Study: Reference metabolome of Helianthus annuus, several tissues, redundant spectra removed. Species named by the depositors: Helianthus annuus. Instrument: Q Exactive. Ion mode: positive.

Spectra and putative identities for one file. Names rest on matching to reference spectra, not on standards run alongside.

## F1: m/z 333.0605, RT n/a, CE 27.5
333.0612 [27][C16H13O8+ precursor] 318.0375 [10][C15H10O8+•] 291.0504 [28][C14H11O7+ (C2H2O lost)] 287.0550 [3] 273.0395 [56][C14H9O6+ (C2H4O2 lost)] 263.0556 [13][C13H11O6+ (C3H2O2 lost)] 247.0602 [3] 245.0447 [19][C13H9O5+ (C3H4O3 lost)] 229.0496 [9][C13H9O4+] 201.0547 [11][C12H9O3+] 191.0702 [10] 177.0549 [24][C10H9O3+] 161.0598 [6][C10H9O2+] 159.0443 [17][C10H7O2+] 145.0650 [19][C10H9O+] 143.0855 [3] 135.0443 [100][C8H7O2+] 133.0650 [10][C9H9O+] 121.0285 [3] 109.0652 [9] 107.0857 [3] 105.0703 [3] 98.9848 [10] 93.0706 [2] 91.0547 [4][C7H7+] 81.0705 [4] 79.0548 [3] 68.9979 [17][C3HO2+]
Which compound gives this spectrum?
The ion is C16H13O8+. Confidence 0.98.

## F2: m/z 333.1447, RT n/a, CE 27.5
333.1446 [21][C17H21N2O5+ precursor] 315.1340 [7][C17H19N2O4+ (H2O lost)] 287.1393 [7][C16H19N2O3+ (CH2O2 lost)] 273.1233 [6][C15H17N2O3+ (C2H4O2 lost)] 245.1288 [3] 227.1182 [2] 208.0607 [63][C10H10NO4+] 190.0501 [3] 180.0657 [24][C9H10NO3+] 166.0501 [76][C8H8NO3+] 162.0552 [34][C9H8NO2+] 152.0707 [100][C8H10NO2+] 148.0391 [5][C8H6NO2+] 138.0550 [5][C7H8NO2+] 136.0759 [2] 126.0916 [14][C7H12NO+] 124.0760 [8][C7H10NO+] 106.0658 [2] 100.1128 [3] 98.9847 [6] 96.0814 [15][C6H10N+] 94.0658 [4] 92.0500 [6][C6H6N+] 81.0706 [2] 81.0581 [2] 79.0550 [6][C6H7+] 65.0394 [5][C5H5+] 55.0552 [2]
Identity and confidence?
Ion C17H21N2O5+, likely [M+H]+ of C17H20N2O5; structure open. Confidence 0.81.

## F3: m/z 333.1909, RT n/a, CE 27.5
301.1184 [20] 171.1381 [50][C10H19O2+] 153.1274 [100][C10H17O+] 145.0496 [22][C6H9O4+] 135.1168 [19][C10H15+] 127.1120 [44][C8H15O+] 127.0393 [18][C6H7O3+] 115.0758 [21][C6H11O2+] 113.0965 [65][C7H13O+] 111.0808 [13][C7H11O+] 109.1015 [24][C8H13+] 109.0652 [12][C7H9O+] 107.0858 [13][C8H11+] 99.0808 [17][C6H11O+] 98.9848 [18] 97.0652 [13][C6H9O+] 97.0289 [29][C5H5O2+] 95.0861 [64][C7H11+] 85.0655 [14][C5H9O+] 85.0291 [90][C4H5O2+] 81.0706 [11][C6H9+] 81.0341 [14][C5H5O+] 69.0707 [33][C5H9+] 69.0343 [42][C4H5O+] 67.0551 [13][C5H7+] 59.0500 [15][C3H7O+] 57.0709 [16][C4H9+] 57.0344 [12][C3H5O+]
What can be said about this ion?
The ion is C16H29O7+. Confidence 1.00.

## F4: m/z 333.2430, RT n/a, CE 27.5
305.2119 [13][C19H29O3+ (C2H4 lost)] 297.2213 [50][C21H29O+ (2 H2O lost)] 279.2102 [28] 219.1382 [16][C14H19O2+] 163.0754 [14][C10H11O2+] 159.1171 [40][C12H15+] 157.1015 [25][C12H13+] 153.0911 [18][C9H13O2+] 151.0757 [18][C9H11O2+] 147.1170 [18][C11H15+] 145.1013 [25][C11H13+] 143.0857 [12][C11H11+] 133.1015 [22][C10H13+] 131.0860 [17][C10H11+] 121.0653 [16][C8H9O+] 119.0859 [20][C9H11+] 117.0707 [13][C9H9+] 107.0860 [25][C8H11+] 105.0704 [31][C8H9+] 98.9848 [34] 95.0860 [22][C7H11+] 95.0499 [14][C6H7O+] 93.0705 [100][C7H9+] 91.0548 [33][C7H7+] 85.0656 [17][C5H9O+] 81.0706 [24][C6H9+] 79.0550 [16][C6H7+] 67.0551 [18][C5H7+]
Best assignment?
The ion is C21H33O3+. Confidence 1.00.
Possible structures for C21H32O3 [M+H]+ (probability): 0.30 Alfaxalone, CC(=O)C1CCC2C3CCC4CC(O)CCC4(C)C3C(=O)CC12C | 0.09 CC(=O)C1CCC2C3CC=C4CC(O)C(O)CC4(C)C3CCC12C | 0.08 21-Hydroxypregnenolone, CC12CCC(O)CC1=CCC1C2CCC2(C)C(C(=O)CO)CCC12 | 0.07 CC(=O)C1CCC2C3CC(O)C4CC(O)CCC4(C)C3=CCC12C | 0.07 CC(=O)C1CCC2C3CC4OC45CC(O)CCC5(C)C3CCC12C | 0.39 none of these

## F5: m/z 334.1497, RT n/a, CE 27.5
180.0862 [2] 155.0704 [8][C8H11O3+] 145.0495 [7][C6H9O4+] 138.0634 [2] 137.0599 [100][C8H9O2+] 127.0393 [4][C6H7O3+] 119.0494 [9][C8H7O+] 97.0291 [9][C5H5O2+] 91.0548 [14][C7H7+] 85.0291 [28][C4H5O2+] 81.0341 [3] 69.0344 [5][C4H5O+] 61.0292 [4] 57.0343 [2]
What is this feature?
Ion C14H24NO8+, likely [M+NH4]+ of C14H20O8; structure open. Confidence 0.99.
Possible structures for C14H20O8 [M+NH4]+ (probability): 0.20 2-Hydroxy-4-(2-hydroxyethyl)phenyl-beta-D-glucopyranoside, OCCc1ccc(OC2OC(CO)C(O)C(O)C2O)c(O)c1 | 0.09 Cimidahurinine, OCCc1ccc(O)c(OC2OC(CO)C(O)C(O)C2O)c1 | 0.71 none of these

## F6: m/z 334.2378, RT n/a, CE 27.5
334.2377 [100][C20H32NO3+ precursor] 316.2274 [7][C20H30NO2+ (H2O lost)] 273.1849 [1] 271.2047 [1] 270.2219 [3] 253.1951 [2] 243.2107 [3] 227.1790 [1] 161.1326 [1][C12H17+] 159.1166 [1][C12H15+] 149.1328 [3][C11H17+] 147.1169 [2][C11H15+] 145.1011 [3][C11H13+] 135.1169 [4][C10H15+] 133.1013 [3][C10H13+] 131.0855 [1][C10H11+] 123.0806 [1] 121.1016 [5][C9H13+] 119.0858 [3][C9H11+] 109.1016 [4][C8H13+] 107.0859 [4][C8H11+] 105.0703 [3][C8H9+] 95.0861 [7][C7H11+] 93.0705 [4][C7H9+] 91.0547 [3][C7H7+] 81.0706 [5][C6H9+] 79.0549 [1][C6H7+] 67.0551 [1][C5H7+]
Identity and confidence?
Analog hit: FA 18:3;O | [M+H-H2O]+ | delta +57.0215 | +C2H3NO. That gives C20H32NO3+. The link is tentative.

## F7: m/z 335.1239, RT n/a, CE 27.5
335.1237 [17][C16H19N2O6+ precursor] 317.1133 [25][C16H17N2O5+ (H2O lost)] 299.1029 [7][C16H15N2O4+ (2 H2O lost)] 289.1184 [10][C15H17N2O4+ (CH2O2 lost)] 287.1030 [7][C15H15N2O4+ (CH4O2 lost)] 271.1092 [5][C15H15N2O3+ (CH2O2 + H2O lost)] 246.1129 [29][C14H16NO3+ (C2H3NO3 lost)] 228.1024 [17][C14H14NO2+] 218.1177 [29][C13H16NO2+] 202.1233 [7][C13H16NO+] 200.1076 [7][C13H14NO+] 190.1231 [5][C12H16NO+] 176.0345 [9][C9H6NO3+] 174.1279 [6][C12H16N+] 172.1126 [5][C12H14N+] 166.0502 [29][C8H8NO3+] 161.0837 [4] 150.0551 [75][C8H8NO2+] 148.0395 [5][C8H6NO2+] 140.0708 [6][C7H10NO2+] 138.0552 [6][C7H8NO2+] 122.0604 [9][C7H8NO+] 97.0654 [16][C6H9O+] 92.0502 [4] 81.0706 [6][C6H9+] 69.0707 [100][C5H9+] 67.0550 [4] 65.0394 [4]
Which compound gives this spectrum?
The ion is C16H19N2O6+. Confidence 0.95.

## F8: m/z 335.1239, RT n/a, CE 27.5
335.1242 [21][C16H19N2O6+ precursor] 317.1133 [36][C16H17N2O5+ (H2O lost)] 305.1126 [12] 299.1028 [38][C16H15N2O4+ (2 H2O lost)] 289.1186 [20][C15H17N2O4+ (CH2O2 lost)] 287.1028 [50][C15H15N2O4+ (CH4O2 lost)] 281.0928 [19][C16H13N2O3+ (3 H2O lost)] 271.1080 [100][C15H15N2O3+ (CH2O2 + H2O lost)] 259.1079 [10][C14H15N2O3+ (C2H4O3 lost)] 257.0928 [11][C14H13N2O3+ (C2H6O3 lost)] 253.0974 [11][C15H13N2O2+ (CH6O4 lost)] 245.0924 [51][C13H13N2O3+ (C3H6O3 lost)] 243.1131 [29][C14H15N2O2+ (C2H4O4 lost)] 229.0975 [43][C13H13N2O2+] 227.0811 [9] 217.0972 [14][C12H13N2O2+] 215.1183 [10][C13H15N2O+] 212.0720 [6][C13H10NO2+] 211.0873 [8][C13H11N2O+] 201.1026 [17][C12H13N2O+] 200.0706 [20][C12H10NO2+] 198.0921 [13][C13H12NO+] 189.1023 [7][C11H13N2O+] 186.0922 [9][C12H12NO+] 184.0762 [15][C12H10NO+] 172.0759 [13][C11H10NO+] 150.0552 [8][C8H8NO2+] 69.0707 [10][C5H9+]
What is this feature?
Ion C16H19N2O6+, likely [M+H]+ of C16H18N2O6; structure open. Confidence 0.82.

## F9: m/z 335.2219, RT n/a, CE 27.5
335.2184 [15] 289.2163 [100][C19H29O2+ (CH2O2 lost)] 271.2059 [11][C19H27O+ (CH2O2 + H2O lost)] 261.2207 [10] 243.2502 [11] 243.2112 [31] 173.1330 [10][C13H17+] 161.1324 [8][C12H17+] 159.1166 [8][C12H15+] 149.1324 [10][C11H17+] 147.1171 [17][C11H15+] 145.1011 [14][C11H13+] 135.1170 [21][C10H15+] 133.1013 [15][C10H13+] 121.1014 [20][C9H13+] 119.0859 [20][C9H11+] 109.1017 [21][C8H13+] 107.0860 [18][C8H11+] 105.0703 [16][C8H9+] 95.0861 [49][C7H11+] 93.0706 [29][C7H9+] 91.0548 [13][C7H7+] 88.0765 [10] 81.0706 [27][C6H9+] 79.0549 [21][C6H7+] 69.0707 [10] 67.0551 [18] 55.0552 [11]
Best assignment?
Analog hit: a known compound | C=C1CCC2C(C)(C(=O)O)CCCC2(C)C1CCC(=CCO)CO | [M+H-H2O]+ | delta +15.9949 | +O. That gives C20H31O4+. Treat the relationship as a lead only.

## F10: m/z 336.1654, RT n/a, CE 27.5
318.1170 [7] 300.1060 [4] 272.1112 [3] 216.1237 [3] 184.0969 [5][C9H14NO3+] 174.1127 [8][C8H16NO3+] 162.0553 [3] 157.0862 [100][C8H13O3+] 142.0862 [8][C7H12NO2+] 129.0913 [39][C7H13O2+] 127.0394 [4][C6H7O3+] 114.0916 [2] 109.0288 [3] 97.0655 [3] 97.0289 [4] 88.0762 [5][C4H10NO+] 87.0083 [2] 86.0970 [2] 85.0291 [13][C4H5O2+] 81.0341 [3] 73.0656 [18][C4H9O+] 70.0659 [2] 69.0707 [81][C5H9+] 69.0344 [4][C4H5O+] 59.0501 [10][C3H7O+]
Annotation?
The ion is C14H26NO8+. Confidence 0.98.

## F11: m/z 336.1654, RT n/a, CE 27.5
318.2075 [2] 272.1115 [2] 216.1234 [4] 184.0968 [10][C9H14NO3+] 174.1127 [10][C8H16NO3+] 157.0862 [100][C8H13O3+] 142.0865 [22][C7H12NO2+] 129.0913 [39][C7H13O2+] 127.0396 [5][C6H7O3+] 114.0917 [4][C6H12NO+] 109.0289 [2] 105.0187 [2] 97.0654 [5][C6H9O+] 97.0291 [5][C5H5O2+] 88.0762 [3] 85.0292 [13][C4H5O2+] 81.0340 [2] 73.0656 [20][C4H9O+] 71.0863 [2] 69.0707 [84][C5H9+] 69.0343 [4] 59.0500 [10][C3H7O+]
Annotation?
The ion is C14H26NO8+. Confidence 0.98.

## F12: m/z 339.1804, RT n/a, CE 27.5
267.1225 [10] 207.1381 [13][C13H19O2+] 189.1278 [10][C13H17O+] 187.0602 [6][C8H11O5+] 165.1277 [16][C11H17O+] 161.1326 [10][C12H17+] 157.0495 [11][C7H9O4+] 153.0910 [5][C9H13O2+] 147.1169 [20][C11H15+] 135.0806 [36][C9H11O+] 121.0652 [6][C8H9O+] 119.0859 [14][C9H11+] 111.0809 [6][C7H11O+] 109.0652 [12][C7H9O+] 107.0860 [91][C8H11+] 105.0703 [24][C8H9+] 99.0807 [4][C6H11O+] 97.0654 [31][C6H9O+] 95.0860 [7][C7H11+] 95.0498 [6][C6H7O+] 93.0705 [100][C7H9+] 91.0548 [22][C7H7+] 87.0446 [4][C4H7O2+] 81.0706 [11][C6H9+] 79.0550 [29][C6H7+] 69.0706 [4][C5H9+] 67.0550 [5][C5H7+] 53.0394 [4][C4H5+]
What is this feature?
The ion is C18H27O6+. Confidence 1.00.

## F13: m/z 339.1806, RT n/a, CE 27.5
339.1843 [5][C18H27O6+ precursor] 267.1227 [9][C14H19O5+ (C4H8O lost)] 207.1380 [14][C13H19O2+] 189.1278 [11][C13H17O+] 187.0604 [5][C8H11O5+] 165.1275 [16][C11H17O+] 161.1328 [9][C12H17+] 157.0498 [10][C7H9O4+] 153.0910 [5][C9H13O2+] 147.1170 [23][C11H15+] 135.0807 [39][C9H11O+] 121.1017 [5][C9H13+] 121.0650 [8][C8H9O+] 119.0858 [12][C9H11+] 111.0807 [5][C7H11O+] 109.0651 [13][C7H9O+] 107.0860 [83][C8H11+] 105.0704 [21][C8H9+] 99.0807 [6][C6H11O+] 97.0654 [33][C6H9O+] 95.0862 [9][C7H11+] 95.0498 [5][C6H7O+] 93.0705 [100][C7H9+] 91.0549 [24][C7H7+] 87.0446 [4][C4H7O2+] 81.0706 [12][C6H9+] 79.0550 [28][C6H7+] 67.0551 [5][C5H7+]
Which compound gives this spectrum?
The ion is C18H27O6+. Confidence 1.00.

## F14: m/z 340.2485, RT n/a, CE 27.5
298.2745 [9] 280.2640 [10] 203.1798 [100][C15H23+] 161.1330 [11][C12H17+] 154.1228 [4][C9H16NO+] 147.1170 [59][C11H15+] 142.1593 [4] 135.1173 [5][C10H15+] 133.1013 [18][C10H13+] 123.1173 [24][C9H15+] 121.1017 [12][C9H13+] 119.0860 [30][C9H11+] 109.1017 [20][C8H13+] 107.0860 [14][C8H11+] 105.0704 [34][C8H9+] 97.1017 [15][C7H13+] 95.0862 [35][C7H11+] 93.0708 [14][C7H9+] 91.0549 [13][C7H7+] 83.0861 [16][C6H11+] 81.0706 [37][C6H9+] 79.0549 [8][C6H7+] 69.0707 [37][C5H9+] 67.0553 [17][C5H7+] 60.0453 [22] 57.0709 [11][C4H9+] 57.0344 [5][C3H5O+] 55.0552 [23][C4H7+]
Which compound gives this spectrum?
The ion is C19H34NO4+. Confidence 1.00.

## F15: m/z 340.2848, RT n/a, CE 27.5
340.2851 [100][C20H38NO3+ precursor] 322.2749 [3][C20H36NO2+ (H2O lost)] 298.2745 [14][C18H36NO2+ (C2H2O lost)] 280.2640 [15][C18H34NO+ (C2H4O2 lost)] 263.2375 [5][C18H31O+ (C2H7NO2 lost)] 172.1338 [3][C9H18NO2+] 154.1227 [6][C9H16NO+] 147.1171 [4][C11H15+] 142.1590 [12][C9H20N+] 133.1015 [4][C10H13+] 123.1172 [3][C9H15+] 119.0858 [5][C9H11+] 111.1172 [3][C8H15+] 109.1015 [8][C8H13+] 107.0861 [3][C8H11+] 105.0705 [4][C8H9+] 97.1018 [9][C7H13+] 95.0861 [16][C7H11+] 93.0705 [6][C7H9+] 91.0548 [5][C7H7+] 83.0863 [17][C6H11+] 81.0707 [18][C6H9+] 79.0550 [3][C6H7+] 69.0707 [25][C5H9+] 67.0551 [14][C5H7+] 60.0453 [32][C2H6NO+] 57.0708 [6][C4H9+] 55.0551 [19][C4H7+]
What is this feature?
The ion is C20H38NO3+. Confidence 1.00.

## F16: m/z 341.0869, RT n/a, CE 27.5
179.0341 [100][C9H7O4+] 151.0392 [3][C8H7O3+] 133.0287 [9][C8H5O2+] 123.0444 [10][C7H7O2+]
Which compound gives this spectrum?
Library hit: Esculin; C15H16O9; [M+H]+; O=c1ccc2cc(OC3OC(CO)C(O)C(O)C3O)c(O)cc2o1. Could also be Cichoriin (O=c1ccc2cc(O)c(OC3OC(CO)C(O)C(O)C3O)cc2o1).

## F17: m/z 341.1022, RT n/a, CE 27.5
323.0908 [8] 311.0912 [10] 291.1013 [17] 291.0650 [12] 217.0855 [10] 203.0858 [8][C16H11+] 189.0910 [13][C12H13O2+] 187.0755 [11][C12H11O2+] 187.0393 [17][C11H7O3+] 177.0551 [12][C10H9O3+] 163.0394 [9][C9H7O3+] 162.0677 [100][C10H10O2+•] 161.0599 [28][C10H9O2+] 151.0391 [13][C8H7O3+] 150.0677 [53][C9H10O2+•] 149.0600 [20][C9H9O2+] 147.0442 [59][C9H7O2+] 146.0365 [8] 137.0599 [66][C8H9O2+] 135.0443 [21][C8H7O2+] 133.0648 [8][C9H9O+] 133.0286 [15][C8H5O2+] 131.0494 [14][C9H7O+] 130.0415 [26][C9H6O+•] 119.0495 [25][C8H7O+] 105.0704 [12][C8H9+] 102.0469 [10] 91.0548 [19][C7H7+]
Annotation?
The ion is C19H17O6+. Confidence 1.00.

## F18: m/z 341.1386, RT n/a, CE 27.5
213.0910 [39][C14H13O2+] 195.0807 [14][C14H11O+] 185.0962 [35][C13H13O+] 175.1122 [5][C12H15O+] 171.0806 [6][C12H11O+] 170.0726 [11][C12H10O+•] 167.0858 [19][C13H11+] 165.0700 [5][C13H9+] 157.1014 [20][C12H13+] 157.0652 [5][C11H9O+] 154.0779 [5] 153.0706 [6][C12H9+] 152.0624 [11][C12H8+•] 143.0861 [8][C11H11+] 142.0779 [39][C11H10+•] 141.0700 [16][C11H9+] 129.0702 [24][C10H9+] 128.0624 [16][C10H8+•] 115.0545 [7][C9H7+] 107.0498 [6][C7H7O+] 105.0701 [5][C8H9+] 93.0705 [9][C7H9+] 91.0548 [9][C7H7+] 83.0499 [100][C5H7O+] 79.0550 [6][C6H7+] 67.0186 [7][C4H3O+] 55.0552 [86][C4H7+] 53.0395 [7][C4H5+]
Annotation?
The ion is C20H21O5+. Confidence 1.00.

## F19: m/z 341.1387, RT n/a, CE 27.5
341.1389 [10][C20H21O5+ precursor] 323.1274 [10] 311.1278 [9][C19H19O4+ (CH2O lost)] 291.1016 [16][C19H15O3+ (CH6O2 lost)] 279.1018 [8][C18H15O3+ (C2H6O2 lost)] 263.1062 [7] 251.1070 [8][C17H15O2+ (C3H6O3 lost)] 248.0837 [5] 231.0795 [7] 219.0806 [11][C16H11O+] 217.0862 [8][C13H13O3+] 203.0855 [7][C16H11+] 199.0751 [8][C13H11O2+] 191.0862 [7][C15H11+] 191.0705 [6][C11H11O3+] 187.0759 [15][C12H11O2+] 175.0757 [32][C11H11O2+] 163.0754 [8][C10H11O2+] 161.0600 [9][C10H9O2+] 137.0599 [100][C8H9O2+] 131.0495 [13][C9H7O+] 129.0701 [6][C10H9+] 122.0365 [7] 119.0861 [6][C9H11+] 115.0547 [6][C9H7+] 105.0706 [7][C8H9+] 103.0549 [9][C8H7+] 91.0549 [7][C7H7+]
Identity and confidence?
The ion is C20H21O5+. Confidence 1.00.

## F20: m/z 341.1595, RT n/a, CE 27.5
323.1239 [12] 299.1497 [13][C15H23O6+ (C2H2O lost)] 291.1024 [16] 209.1174 [16][C12H17O3+] 191.1068 [79][C12H15O2+] 187.0758 [15][C12H11O2+] 181.1224 [19][C11H17O2+] 175.0758 [33][C11H11O2+] 167.1073 [17][C10H15O2+] 163.1119 [90][C11H15O+] 149.0963 [21][C10H13O+] 147.1172 [15][C11H15+] 145.1014 [34][C11H13+] 137.0599 [93][C8H9O2+] 135.1171 [17][C10H15+] 135.0807 [24][C9H11O+] 131.0494 [13][C9H7O+] 121.1015 [76][C9H13+] 121.0652 [34][C8H9O+] 119.0860 [17][C9H11+] 109.0654 [17][C7H9O+] 107.0860 [53][C8H11+] 105.0704 [43][C8H9+] 93.0705 [100][C7H9+] 91.0548 [27][C7H7+] 81.0706 [62][C6H9+] 79.0550 [34][C6H7+] 69.0344 [17][C4H5O+]
Best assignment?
Ion C17H25O7+, likely [M+H]+ of C17H24O7; structure open. Confidence 0.81.

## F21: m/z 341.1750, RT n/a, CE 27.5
341.1749 [100][C21H25O4+ precursor] 323.1643 [4][C21H23O3+ (H2O lost)] 323.1271 [4] 299.1284 [4][C18H19O4+ (C3H6 lost)] 291.1011 [5] 285.1124 [28][C17H17O4+ (C4H8 lost)] 271.0967 [6][C16H15O4+ (C5H10 lost)] 241.0859 [11][C15H13O3+] 227.0706 [4][C14H11O3+] 215.0703 [33][C13H11O3+] 213.0914 [5][C14H13O2+] 189.0911 [10][C12H13O2+] 187.0756 [9][C12H11O2+] 175.0757 [16][C11H11O2+] 161.0599 [4][C10H9O2+] 149.0961 [4][C10H13O+] 145.1012 [4][C11H13+] 137.0598 [17][C8H9O2+] 127.1121 [15][C8H15O+] 121.1014 [5][C9H13+] 111.0444 [6][C6H7O2+] 107.0860 [5][C8H11+] 105.0703 [7][C8H9+] 95.0497 [4][C6H7O+] 93.0705 [9][C7H9+] 91.0548 [7][C7H7+] 85.0291 [4][C4H5O2+] 71.0500 [8][C4H7O+]
Identity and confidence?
The ion is C21H25O4+. Confidence 0.99.

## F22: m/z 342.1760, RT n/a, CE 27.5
324.1337 [4] 292.1054 [5] 264.1078 [3] 260.1273 [3] 260.0747 [3] 218.0899 [4] 188.0790 [3] 177.9786 [3] 163.0966 [25][C7H15O4+] 138.0632 [4] 137.0596 [10][C8H9O2+] 129.0698 [3] 127.0757 [49][C7H11O2+] 127.0397 [3] 117.0914 [100][C6H13O2+] 109.0655 [19][C7H9O+] 103.0757 [8][C5H11O2+] 99.0811 [23][C6H11O+] 97.0285 [5][C5H5O2+] 85.0654 [3] 85.0292 [15][C4H5O2+] 81.0707 [17][C6H9+] 79.0547 [4][C6H7+] 71.0862 [8][C5H11+] 70.0658 [3] 69.0342 [5][C4H5O+] 57.0342 [6][C3H5O+] 55.0552 [3]
Annotation?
Ion C13H28NO9+, likely [M+NH4]+ of C13H24O9; structure open. Likely class: Fatty Acyls. Confidence 0.95.
